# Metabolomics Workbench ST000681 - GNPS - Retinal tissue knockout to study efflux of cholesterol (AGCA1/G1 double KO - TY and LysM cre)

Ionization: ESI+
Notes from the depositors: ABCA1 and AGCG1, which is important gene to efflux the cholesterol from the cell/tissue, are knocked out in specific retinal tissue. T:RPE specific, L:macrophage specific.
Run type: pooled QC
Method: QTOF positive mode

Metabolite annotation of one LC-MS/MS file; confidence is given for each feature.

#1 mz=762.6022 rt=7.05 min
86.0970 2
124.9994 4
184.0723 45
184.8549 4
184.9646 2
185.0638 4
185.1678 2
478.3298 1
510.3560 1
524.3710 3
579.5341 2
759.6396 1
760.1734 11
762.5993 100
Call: [M+H]+ of PC 34:0, C42H84NO8P (rule-based lipid annotation).
Peaks: 124.9994 = C2H6O4P+; 184.0723 = C5H15NO4P+; 524.3710 = C26H55NO7P+; 762.5993 = C42H85NO8P+ (precursor)

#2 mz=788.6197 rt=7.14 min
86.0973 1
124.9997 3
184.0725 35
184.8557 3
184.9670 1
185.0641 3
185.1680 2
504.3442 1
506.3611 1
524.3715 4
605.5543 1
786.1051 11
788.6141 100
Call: Lipid: PC 36:1 (C44H86NO8P, [M+H]+).
Peaks: 124.9997 = C2H6O4P+; 184.0725 = C5H15NO4P+; 524.3715 = C26H55NO7P+; 788.6141 = C44H87NO8P+ (precursor)

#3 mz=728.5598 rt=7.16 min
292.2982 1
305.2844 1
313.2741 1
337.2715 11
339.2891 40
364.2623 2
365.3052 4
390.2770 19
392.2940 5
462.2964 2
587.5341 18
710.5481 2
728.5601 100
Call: Ion formula C41H79NO7P+; adduct and structure open. Likely class: Glycerophospholipids.
Peaks: 337.2715 = C21H37O3+; 339.2891 = C21H39O3+; 365.3052 = C23H41O3+; 462.2964 = C23H45NO6P+; 710.5481 = C41H77NO6P+; 728.5601 = C41H79NO7P+ (precursor)

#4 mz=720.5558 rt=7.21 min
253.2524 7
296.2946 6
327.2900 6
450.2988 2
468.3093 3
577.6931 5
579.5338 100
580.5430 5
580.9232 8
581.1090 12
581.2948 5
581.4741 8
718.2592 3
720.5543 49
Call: Fragments are those of a phosphatidylethanolamine. Mass fits PE 34:0, C39H78NO8P, as [M+H]+.
Peaks: 253.2524 = C17H33O+; 296.2946 = C19H38NO+; 327.2900 = C20H39O3+; 579.5338 = C37H71O4+; 720.5543 = C39H79NO8P+ (precursor)

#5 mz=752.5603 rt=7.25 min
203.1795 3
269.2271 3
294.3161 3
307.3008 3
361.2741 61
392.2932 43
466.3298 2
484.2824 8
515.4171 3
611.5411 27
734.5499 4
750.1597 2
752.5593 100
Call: Ion formula C43H79NO7P+; adduct and structure open. Likely class: Glycerophospholipids.
Peaks: 203.1795 = C15H23+; 269.2271 = C20H29+; 294.3161 = C20H40N+; 307.3008 = C21H39O+; 361.2741 = C23H37O3+; 484.2824 = C25H43NO6P+; 611.5411 = C41H71O3+; 734.5499 = C43H77NO6P+; 752.5593 = C43H79NO7P+ (precursor)

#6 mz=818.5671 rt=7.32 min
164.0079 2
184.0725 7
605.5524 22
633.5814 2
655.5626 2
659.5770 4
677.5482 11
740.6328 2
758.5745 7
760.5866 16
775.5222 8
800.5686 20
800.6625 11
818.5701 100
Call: Ion formula C45H82NNaO8P+; adduct and structure open. Likely class: Glycerophospholipids. This ion alone may not settle the call.
Peaks: 164.0079 = C2H8NNaO4P+; 775.5222 = C43H77NaO8P+; 818.5701 = C45H82NNaO8P+ (precursor)

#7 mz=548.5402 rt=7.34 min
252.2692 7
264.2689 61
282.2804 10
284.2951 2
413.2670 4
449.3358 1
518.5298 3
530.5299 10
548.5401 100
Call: Ion formula C36H70NO2+; adduct and structure open. Likely class: Sphingolipids.
Peaks: 252.2692 = C17H34N+; 264.2689 = C18H34N+; 282.2804 = C18H36NO+; 518.5298 = C35H68NO+; 530.5299 = C36H68NO+; 548.5401 = C36H70NO2+ (precursor)

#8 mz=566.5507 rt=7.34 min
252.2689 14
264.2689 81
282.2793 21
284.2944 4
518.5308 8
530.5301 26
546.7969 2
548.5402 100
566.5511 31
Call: Head-group and chain ions give ceramide: Cer 18:1;O2/18:0, C36H71NO3, [M+H]+.
Peaks: 252.2689 = C17H34N+; 264.2689 = C18H34N+; 282.2793 = C18H36NO+; 518.5308 = C35H68NO+; 530.5301 = C36H68NO+; 548.5402 = C36H70NO2+; 566.5511 = C36H72NO3+ (precursor)

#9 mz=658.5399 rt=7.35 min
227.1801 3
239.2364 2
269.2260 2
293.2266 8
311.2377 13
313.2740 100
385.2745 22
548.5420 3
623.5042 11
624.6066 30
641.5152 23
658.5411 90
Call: Level 3: DG 16:0_22:6 | C41H68O5 | [M+NH4]+.
Peaks: 293.2266 = C22H29+; 311.2377 = C22H31O+; 313.2740 = C19H37O3+; 385.2745 = C25H37O3+; 623.5042 = C41H67O4+; 641.5152 = C41H69O5+; 658.5411 = C41H72NO5+ (precursor)

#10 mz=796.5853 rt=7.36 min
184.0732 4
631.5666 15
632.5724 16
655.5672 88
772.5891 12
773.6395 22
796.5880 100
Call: PE 40:4, C45H82NO8P, [M+H]+; phosphatidylethanolamine by its class-specific fragments. Sum composition; the individual chains are not resolved.
Peaks: 631.5666 = C41H75O4+; 655.5672 = C43H75O4+; 796.5880 = C45H83NO8P+ (precursor)

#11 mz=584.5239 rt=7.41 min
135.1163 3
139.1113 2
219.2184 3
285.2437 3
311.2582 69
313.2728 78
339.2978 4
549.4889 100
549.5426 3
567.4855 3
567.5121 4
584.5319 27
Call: Level 3: DG 16:0_16:1 | C35H66O5 | [M+NH4]+.
Peaks: 311.2582 = C19H35O3+; 313.2728 = C19H37O3+; 549.4889 = C35H65O4+

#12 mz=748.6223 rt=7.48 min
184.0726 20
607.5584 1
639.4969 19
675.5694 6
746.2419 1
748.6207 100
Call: ether phosphatidylcholine; PC O-34:0; C42H86NO7P; [M+H]+.
Peaks: 184.0726 = C5H15NO4P+; 675.5694 = C39H80O6P+; 748.6207 = C42H87NO7P+ (precursor)

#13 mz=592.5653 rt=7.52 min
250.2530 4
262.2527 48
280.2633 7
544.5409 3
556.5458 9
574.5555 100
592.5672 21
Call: Ion formula C38H74NO3+; adduct and structure open.
Peaks: 250.2530 = C17H32N+; 262.2527 = C18H32N+; 280.2633 = C18H34NO+; 556.5458 = C38H70NO+; 574.5555 = C38H72NO2+; 592.5672 = C38H74NO3+ (precursor)

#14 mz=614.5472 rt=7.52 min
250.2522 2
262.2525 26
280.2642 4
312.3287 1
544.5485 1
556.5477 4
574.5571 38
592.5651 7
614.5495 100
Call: Likely formula C38H73NO3 ([M+Na]+, ion C38H73NNaO3+).
Peaks: 250.2522 = C17H32N+; 262.2525 = C18H32N+; 280.2642 = C18H34NO+; 556.5477 = C38H70NO+; 574.5571 = C38H72NO2+; 614.5495 = C38H73NNaO3+ (precursor)

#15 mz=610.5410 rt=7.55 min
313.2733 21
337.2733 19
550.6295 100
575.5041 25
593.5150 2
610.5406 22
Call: diacylglycerol; DG 16:0_18:2; C37H68O5; [M+NH4]+.
Peaks: 313.2733 = C19H37O3+; 337.2733 = C21H37O3+; 575.5041 = C37H67O4+; 610.5406 = C37H72NO5+ (precursor)

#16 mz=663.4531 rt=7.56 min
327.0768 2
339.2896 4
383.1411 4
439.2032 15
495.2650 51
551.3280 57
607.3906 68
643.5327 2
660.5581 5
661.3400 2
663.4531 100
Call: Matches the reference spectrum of Tris(2,4-di-tert-butylphenyl)phosphate. Formula C42H63O4P, ion [M+H]+, structure CC(C)(C)c1ccc(OP(=O)(Oc2ccc(C(C)(C)C)cc2C(C)(C)C)Oc2ccc(C(C)(C)C)cc2C(C)(C)C)c(C(C)(C)C)c1. A positional isomer or stereoisomer could give the same spectrum. Class: Organic acids and derivatives > Organic phosphoric acids and derivatives.
Peaks: 383.1411 = C22H24O4P+; 439.2032 = C26H32O4P+; 495.2650 = C30H40O4P+; 551.3280 = C34H48O4P+; 607.3906 = C38H56O4P+; 663.4531 = C42H64O4P+ (precursor)

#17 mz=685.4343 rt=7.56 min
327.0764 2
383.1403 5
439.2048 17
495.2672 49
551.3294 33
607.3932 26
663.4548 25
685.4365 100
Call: [M+Na]+ of C42H63O4P. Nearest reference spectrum Tris(2,4-di-tert-butylphenyl)phosphate, CC(C)(C)c1cc(C(C)(C)C)ccc1OP(=O)(Oc1ccc(C(C)(C)C)cc1C(C)(C)C)Oc1ccc(C(C)(C)C)cc1C(C)(C)C; the fit is partial, so an isomer is as likely. Belongs to Organic acids and derivatives / Organic phosphoric acids and derivatives.
Peaks: 383.1403 = C22H24O4P+; 439.2048 = C26H32O4P+; 495.2672 = C30H40O4P+; 551.3294 = C34H48O4P+; 607.3932 = C38H56O4P+; 685.4365 = C42H63NaO4P+ (precursor)

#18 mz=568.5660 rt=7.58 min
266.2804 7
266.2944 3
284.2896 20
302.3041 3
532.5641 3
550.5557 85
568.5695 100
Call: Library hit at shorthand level: Cer 36:0;O2 | C36H73NO3 | [M+H]+. Belongs to ceramide.
Peaks: 302.3041 = C18H40NO2+; 550.5557 = C36H72NO2+; 568.5695 = C36H74NO3+ (precursor)

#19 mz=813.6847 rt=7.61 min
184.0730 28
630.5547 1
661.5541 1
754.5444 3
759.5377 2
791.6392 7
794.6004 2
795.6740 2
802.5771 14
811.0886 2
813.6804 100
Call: Level 3: SM 42:2;O2 | C47H93N2O6P | [M+H]+. Sum composition; the individual chains are not resolved.
Peaks: 184.0730 = C5H15NO4P+; 630.5547 = C37H77NO4P+; 795.6740 = C47H92N2O5P+; 813.6804 = C47H94N2O6P+ (precursor)

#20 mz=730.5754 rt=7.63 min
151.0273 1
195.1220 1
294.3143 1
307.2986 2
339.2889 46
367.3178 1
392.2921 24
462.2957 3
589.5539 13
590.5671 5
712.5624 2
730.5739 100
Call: Ion formula C41H81NO7P+; adduct and structure open. Likely class: Glycerophospholipids.
Peaks: 307.2986 = C21H39O+; 339.2889 = C21H39O3+; 462.2957 = C23H45NO6P+; 589.5539 = C39H73O3+; 730.5739 = C41H81NO7P+ (precursor)

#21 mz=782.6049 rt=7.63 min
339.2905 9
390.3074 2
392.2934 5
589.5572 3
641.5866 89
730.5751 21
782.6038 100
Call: Likely formula C45H84NO7P ([M+H]+, ion C45H85NO7P+). Likely class: Glycerophospholipids.
Peaks: 339.2905 = C21H39O3+; 641.5866 = C43H77O3+; 730.5751 = C41H81NO7P+; 782.6038 = C45H85NO7P+ (precursor)

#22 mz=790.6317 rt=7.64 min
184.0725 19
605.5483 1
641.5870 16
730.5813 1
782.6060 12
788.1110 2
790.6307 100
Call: Level 3: PC 36:0 | C44H88NO8P | [M+H]+.
Peaks: 184.0725 = C5H15NO4P+; 641.5870 = C43H77O3+; 790.6307 = C44H89NO8P+ (precursor)

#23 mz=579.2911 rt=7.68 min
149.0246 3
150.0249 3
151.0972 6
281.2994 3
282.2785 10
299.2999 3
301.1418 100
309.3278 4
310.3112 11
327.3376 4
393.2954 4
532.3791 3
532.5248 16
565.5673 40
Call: Ion formula C32H44NaO8+; adduct and structure open. Likely class: Benzene and substituted derivatives.
Peaks: 151.0972 = C6H15O4+

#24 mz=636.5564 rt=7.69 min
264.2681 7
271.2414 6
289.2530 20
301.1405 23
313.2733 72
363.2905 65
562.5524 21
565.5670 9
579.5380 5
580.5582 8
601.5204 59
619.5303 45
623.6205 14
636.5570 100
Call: Ion formula C39H74NO5+; adduct and structure open. Likely class: Glycerolipids.
Peaks: 264.2681 = C18H34N+; 271.2414 = C20H31+; 289.2530 = C20H33O+; 313.2733 = C19H37O3+; 363.2905 = C23H39O3+; 562.5524 = C37H72NO2+; 601.5204 = C39H69O4+; 619.5303 = C39H71O5+; 636.5570 = C39H74NO5+ (precursor)

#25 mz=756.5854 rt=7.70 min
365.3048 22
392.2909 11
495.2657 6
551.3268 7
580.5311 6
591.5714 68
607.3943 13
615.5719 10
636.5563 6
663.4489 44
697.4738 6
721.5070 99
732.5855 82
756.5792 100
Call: Unassigned.

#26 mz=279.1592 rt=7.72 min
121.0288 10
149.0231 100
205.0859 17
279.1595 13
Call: Likely formula C16H22O4 ([M+H]+, ion C16H23O4+). Likely class: Benzene and substituted derivatives.
Peaks: 121.0288 = C7H5O2+; 149.0231 = C8H5O3+; 205.0859 = C12H13O3+; 279.1595 = C16H23O4+ (precursor)
Ranked candidates for C16H22O4 [M+H]+: Octyl hydrogen phthalate, CCCCCCCCOC(=O)c1ccccc1C(=O)O, p=0.49; Dibutyl phthalate, CCCCOC(=O)c1ccccc1C(=O)OCCCC, p=0.09; Diisobutyl phthalate, CC(C)COC(=O)c1ccccc1C(=O)OCC(C)C, p=0.04; not listed, p=0.38

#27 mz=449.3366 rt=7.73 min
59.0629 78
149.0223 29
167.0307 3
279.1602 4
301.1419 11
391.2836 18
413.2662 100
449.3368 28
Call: No annotation.

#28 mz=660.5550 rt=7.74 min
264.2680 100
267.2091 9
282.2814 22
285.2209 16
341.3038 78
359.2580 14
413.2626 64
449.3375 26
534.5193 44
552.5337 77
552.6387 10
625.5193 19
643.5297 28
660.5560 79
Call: Ion formula C41H74NO5+; adduct and structure open. Likely class: Glycerolipids.
Peaks: 264.2680 = C18H34N+; 267.2091 = C20H27+; 285.2209 = C20H29O+; 341.3038 = C21H41O3+; 359.2580 = C23H35O3+; 552.5337 = C35H70NO3+; 625.5193 = C41H69O4+; 643.5297 = C41H71O5+; 660.5560 = C41H74NO5+ (precursor)

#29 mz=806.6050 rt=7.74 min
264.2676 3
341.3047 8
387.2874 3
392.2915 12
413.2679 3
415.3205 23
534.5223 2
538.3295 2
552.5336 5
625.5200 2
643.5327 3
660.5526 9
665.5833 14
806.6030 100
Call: Ion formula C47H85NO7P+; adduct and structure open. Likely class: Glycerophospholipids.
Peaks: 264.2676 = C18H34N+; 341.3047 = C21H41O3+; 387.2874 = C25H39O3+; 392.2915 = C20H43NO4P+; 415.3205 = C27H43O3+; 534.5223 = C35H68NO2+; 538.3295 = C29H49NO6P+; 552.5336 = C35H70NO3+; 806.6030 = C47H85NO7P+ (precursor)

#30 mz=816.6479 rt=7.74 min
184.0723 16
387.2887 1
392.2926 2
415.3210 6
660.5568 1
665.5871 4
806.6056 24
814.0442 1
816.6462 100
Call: PC 38:1, C46H90NO8P, [M+H]+; phosphatidylcholine by its class-specific fragments. Only the total of carbons and double bonds is known.
Peaks: 184.0723 = C5H15NO4P+; 415.3210 = C27H43O3+; 816.6462 = C46H91NO8P+ (precursor)

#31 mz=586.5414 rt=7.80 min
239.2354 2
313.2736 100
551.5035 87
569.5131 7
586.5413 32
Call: DG 16:0_16:0, C35H68O5, [M+NH4]+; diacylglycerol by its class-specific fragments.
Peaks: 313.2736 = C19H37O3+; 551.5035 = C35H67O4+; 569.5131 = C35H69O5+; 586.5413 = C35H72NO5+ (precursor)

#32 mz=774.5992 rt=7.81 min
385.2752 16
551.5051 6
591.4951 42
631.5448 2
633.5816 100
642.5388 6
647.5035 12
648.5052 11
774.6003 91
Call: PE 38:1, C43H84NO8P, [M+H]+; phosphatidylethanolamine by its class-specific fragments.
Peaks: 551.5051 = C35H67O4+; 591.4951 = C37H67O5+; 633.5816 = C41H77O4+; 647.5035 = C36H72O7P+; 774.6003 = C43H85NO8P+ (precursor)

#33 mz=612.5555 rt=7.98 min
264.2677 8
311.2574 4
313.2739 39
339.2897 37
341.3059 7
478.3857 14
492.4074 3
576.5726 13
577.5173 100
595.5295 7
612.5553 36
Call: Lipid: DG 16:0_18:1 (C37H70O5, [M+NH4]+).
Peaks: 264.2677 = C18H34N+; 313.2739 = C19H37O3+; 339.2897 = C21H39O3+; 341.3059 = C21H41O3+; 577.5173 = C37H69O4+; 595.5295 = C37H71O5+; 612.5553 = C37H74NO5+ (precursor)
